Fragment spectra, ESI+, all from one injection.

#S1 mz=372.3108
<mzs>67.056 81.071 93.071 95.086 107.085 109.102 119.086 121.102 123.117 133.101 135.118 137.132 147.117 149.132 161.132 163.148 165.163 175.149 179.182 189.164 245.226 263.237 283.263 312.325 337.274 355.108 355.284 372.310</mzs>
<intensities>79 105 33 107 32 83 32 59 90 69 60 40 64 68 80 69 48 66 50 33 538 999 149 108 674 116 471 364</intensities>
<annotation>"" "C6H9+" "" "C7H11+" "" "C8H13+" "" "C9H13+" "C9H15+" "C10H13+" "C10H15+" "C10H17+" "C11H15+" "C11H17+" "C12H17+" "C12H19+" "C12H21+" "C13H19+ loss of C8H23NO4" "" "" "C18H29+ loss of C3H13NO4" "C18H31O+ loss of C3H11NO3" "C18H35O2+ loss of C3H7NO2" "" "C21H37O3+ loss of H2O + NH3" "" "C21H39O4+ loss of NH3" "C21H42NO4+ (precursor)"</annotation>
What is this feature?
The ion is C21H42NO4+. Class: Fatty Acyls. It comes off at 2.4 min.

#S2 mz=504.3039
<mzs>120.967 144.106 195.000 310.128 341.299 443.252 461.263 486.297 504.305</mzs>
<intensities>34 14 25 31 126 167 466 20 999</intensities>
<annotation>"" "" "" "" "" "C21H41NaO6P+ loss of C2H7NO" "C21H43NaO7P+ loss of C2H5N" "" "C23H48NNaO7P+ (precursor)"</annotation>
Best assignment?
Lipid LPE 18:0 (C23H48NO7P, [M+Na]+), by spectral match. Compound class: lysophosphatidylethanolamine. It comes off at 2.6 min.

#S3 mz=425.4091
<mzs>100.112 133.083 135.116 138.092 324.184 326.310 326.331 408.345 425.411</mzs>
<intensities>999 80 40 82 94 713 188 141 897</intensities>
<annotation>"C6H14N+" "" "" "C8H12NO+" "" "" "" "" "C26H53N2O2+ (precursor)"</annotation>
Which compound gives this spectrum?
The ion is C26H53N2O2+. It comes off at 2.6 min.

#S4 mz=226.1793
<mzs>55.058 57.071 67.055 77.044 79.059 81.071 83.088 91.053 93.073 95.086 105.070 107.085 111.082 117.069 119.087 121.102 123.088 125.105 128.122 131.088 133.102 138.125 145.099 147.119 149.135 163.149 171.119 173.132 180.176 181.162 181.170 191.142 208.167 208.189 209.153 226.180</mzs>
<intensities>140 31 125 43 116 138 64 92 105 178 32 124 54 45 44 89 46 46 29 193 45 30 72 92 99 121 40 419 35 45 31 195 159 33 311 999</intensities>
<annotation>"" "C4H9+ loss of C9H15NO2" "C5H7+ loss of C8H17NO2" "" "" "C6H9+ loss of C7H15NO2" "" "C7H7+ loss of C6H17NO2" "" "C7H11+ loss of C6H13NO2" "C8H9+ loss of C5H15NO2" "C8H11+ loss of C5H13NO2" "C7H11O+ loss of C6H13NO" "" "" "C9H13+ loss of C4H11NO2" "" "" "" "" "C10H13+ loss of C3H11NO2" "" "" "" "" "C12H19+ loss of CH5NO2" "" "C13H17+ loss of 2 H2O + NH3" "C12H22N+ loss of CH2O2" "" "" "C13H19O+ loss of H2O + NH3" "" "" "C13H21O2+ loss of NH3" "C13H24NO2+ (precursor)"</annotation>
What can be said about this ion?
The ion is C13H24NO2+. It comes off at 3.1 min.

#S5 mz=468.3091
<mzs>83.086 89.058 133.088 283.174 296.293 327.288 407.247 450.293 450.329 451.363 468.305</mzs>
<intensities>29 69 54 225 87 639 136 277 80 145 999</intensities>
<annotation>"C6H11+" "" "" "" "" "C20H39O3+ loss of C2H8NO4P" "" "" "" "" "C22H47NO7P+ (precursor)"</annotation>
What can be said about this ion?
Level 3: LPE 17:0 | C22H46NO7P | [M+H]+. It comes off at 2.1 min.

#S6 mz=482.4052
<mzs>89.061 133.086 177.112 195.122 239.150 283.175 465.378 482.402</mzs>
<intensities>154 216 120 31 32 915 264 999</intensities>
<annotation>"" "" "" "" "" "C12H27O7+ loss of C13H29N" "C25H53O7+ loss of NH3" "C25H56NO7+ (precursor)"</annotation>
Which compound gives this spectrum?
Likely formula C25H52O7 ([M+NH4]+, ion C25H56NO7+). Class: Organooxygen compounds. It comes off at 2.1 min.
Structure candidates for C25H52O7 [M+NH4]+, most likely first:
  CCCCCCCCCCCCCOCCOCCOCCOCCOCCOCCO: 0.20
  CCCCCCCCCCCC(C)OCCOCCOCCOCCOCCOCCO (in silico): 0.10
  other: 0.70

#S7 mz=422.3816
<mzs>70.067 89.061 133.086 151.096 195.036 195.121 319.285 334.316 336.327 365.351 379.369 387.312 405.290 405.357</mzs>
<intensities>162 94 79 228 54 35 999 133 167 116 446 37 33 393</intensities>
<annotation>"" "" "" "C6H15O4+" "" "" "C18H39O4+ loss of C5H13NO" "" "C22H42NO+ loss of CH10O4" "" "" "" "" "C23H49O5+ loss of NH3"</annotation>
Annotation?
Likely formula C23H48O5 ([M+NH4]+, ion C23H52NO5+). It comes off at 2.9 min.

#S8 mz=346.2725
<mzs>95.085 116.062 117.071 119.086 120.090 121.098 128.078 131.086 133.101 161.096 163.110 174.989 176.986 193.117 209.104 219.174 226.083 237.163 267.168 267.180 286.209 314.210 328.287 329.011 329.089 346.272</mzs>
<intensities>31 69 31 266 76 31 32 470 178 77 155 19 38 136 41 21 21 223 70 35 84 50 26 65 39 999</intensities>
<annotation>"C7H11+" "C9H8+•" "" "C9H11+" "" "" "" "C10H11+" "C10H13+" "C11H13O+ loss of C11H23NO" "" "" "" "" "" "C15H23O+ loss of C7H13NO" "" "" "" "" "" "" "" "" "" "C22H36NO2+ (precursor)"</annotation>
Best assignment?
The ion is C22H36NO2+. It comes off at 1.7 min.

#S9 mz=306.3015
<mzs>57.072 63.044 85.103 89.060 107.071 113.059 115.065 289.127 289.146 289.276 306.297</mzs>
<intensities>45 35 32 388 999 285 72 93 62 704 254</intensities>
<annotation>"" "" "" "" "C4H11O3+ loss of C13H29N" "" "" "" "" "C17H37O3+ loss of NH3" "C17H40NO3+ (precursor)"</annotation>
Which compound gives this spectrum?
Likely formula C17H36O3 ([M+NH4]+, ion C17H40NO3+). Class: Organooxygen compounds. It comes off at 2.4 min.
Structure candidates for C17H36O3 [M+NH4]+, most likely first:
  2-(2-tridecoxyethoxy)ethanol, CCCCCCCCCCCCCOCCOCCO: 0.44
  2-[2-(11-methyldodecoxy)ethoxy]ethanol, CC(C)CCCCCCCCCCOCCOCCO: 0.03
  other: 0.53

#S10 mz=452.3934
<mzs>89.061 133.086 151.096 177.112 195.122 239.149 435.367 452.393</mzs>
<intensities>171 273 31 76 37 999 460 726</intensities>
<annotation>"" "" "" "" "" "C10H23O6+" "C24H51O6+ loss of NH3" "C24H54NO6+ (precursor)"</annotation>
Annotation?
Likely formula C24H50O6 ([M+NH4]+, ion C24H54NO6+). Class: Organooxygen compounds. It comes off at 2.6 min.
Structure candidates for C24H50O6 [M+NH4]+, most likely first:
  CCCCCCCCCCCCCCOCCOCCOCCOCCOCCO: 0.43
  CCCCCCCCCCCCC(C)OCCOCCOCCOCCOCCO (in silico): 0.05
  other: 0.52

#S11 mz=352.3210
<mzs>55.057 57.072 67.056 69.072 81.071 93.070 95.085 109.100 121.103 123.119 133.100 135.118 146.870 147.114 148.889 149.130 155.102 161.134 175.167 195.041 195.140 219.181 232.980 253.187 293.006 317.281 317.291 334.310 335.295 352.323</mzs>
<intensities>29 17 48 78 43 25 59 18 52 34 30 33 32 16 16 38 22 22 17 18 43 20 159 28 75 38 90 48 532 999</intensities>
<annotation>"" "" "" "" "C6H9+" "C7H9+" "C7H11+" "" "" "" "" "C10H15+" "" "" "" "" "" "C12H17+ loss of C10H25NO2" "" "" "" "" "" "" "" "" "" "C22H40NO+ loss of H2O" "C22H39O2+ loss of NH3" "C22H42NO2+ (precursor)"</annotation>
Best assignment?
The ion is C22H42NO2+. It comes off at 2.5 min.

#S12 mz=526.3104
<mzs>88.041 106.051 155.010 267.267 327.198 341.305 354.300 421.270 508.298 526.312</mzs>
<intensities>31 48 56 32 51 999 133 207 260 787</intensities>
<annotation>"" "" "C3H8O5P+" "C18H35O+" "" "C21H41O3+ loss of C3H8NO6P" "C21H40NO3+ loss of C3H9O6P" "C21H42O6P+ loss of C3H7NO3" "" "C24H49NO9P+ (precursor)"</annotation>
Best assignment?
C24H48NO9P, [M+H]+: LPS 18:0 or an isomer (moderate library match). (lysophosphatidylserine). It comes off at 1.7 min.

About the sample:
Organism: Mus musculus
Genotype: db/+ heterozygote
Treatment: control diet
Material: sciatic nerve
Method: QTOF positive mode
Time: 36 weeks of age
Strain: BL6 (C57BL/6J)
Data set: Metabolomics Workbench ST000780 - GNPS - High fat diet and sciatic nerves functions
Tags: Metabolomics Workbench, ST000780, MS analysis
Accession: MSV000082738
